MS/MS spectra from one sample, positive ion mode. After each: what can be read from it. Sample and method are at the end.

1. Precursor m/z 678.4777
104.1071 [9],
121.0648 [22] <C8H9O+>,
133.0860 [100] <C6H13O3+>,
147.0807 [17] <C10H11O+>,
165.0909 [27] <C10H13O2+>,
177.1123 [25] <C8H17O4+>,
184.0732 [10],
247.2057 [64] <C17H27O+>,
291.2318 [90] <C19H31O2+>,
457.2331 [9]
What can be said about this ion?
The ion is C35H68NO11+. Class: Phenol ethers. (p = 0.99). tR 6.5 min.

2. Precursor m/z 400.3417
85.0388 [9],
239.2362 [11] <C16H31O+ (loss of C7H15NO3)>,
341.2921 [100]
Which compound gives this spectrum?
The ion is C23H46NO4+. (p = 0.95). tR 7.3 min.

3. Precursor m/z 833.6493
146.9818 [11] <C2H5NaO4P+>,
184.0733 [14],
185.0770 [3],
650.5850 [100],
774.5768 [26] <C44H82NNaO6P+ (loss of C3H9N)>
Annotation?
Likely formula C47H91N2O6P ([M+Na]+, ion C47H91N2NaO6P+). Class: Sphingolipids. (p = 0.97). tR 22.6 min.

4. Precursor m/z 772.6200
184.0724 [100] <C5H15NO4P+>,
504.3937 [10],
631.5874 [13],
712.6046 [29],
713.6058 [13]
What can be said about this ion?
Lipid: PC O-36:2 (C44H86NO7P, [M+H]+). tR 22.9 min.

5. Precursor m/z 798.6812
146.9816 [10],
184.0733 [44],
209.0664 [4] <C7H13O7+>,
250.2520 [7] <C17H32N+>,
252.2693 [10] <C17H34N+>,
264.2684 [100] <C18H34N+>,
282.2783 [14] <C18H36NO+>,
593.5903 [12],
618.6196 [5] <C41H80NO2+ (loss of C6H12O6)>,
739.5633 [22]
What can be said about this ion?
hexosylceramide; HexCer 18:1;O2/23:0; C47H91NO8; [M+H]+. tR 24.0 min.

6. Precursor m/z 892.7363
593.5107 [4],
595.4394 [29],
597.4826 [45],
599.5458 [6],
857.6819 [7],
875.7122 [100] <C57H95O6+ (loss of NH3)>
Annotation?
Likely formula C57H94O6 ([M+NH4]+, ion C57H98NO6+). Class: Glycerolipids. (p = 0.97). tR 26.0 min.

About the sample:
MS platform: LTQ Velos ETD
Run type: pooled QC
Method: LC-MS/MS lipidomics, positive mode
Project: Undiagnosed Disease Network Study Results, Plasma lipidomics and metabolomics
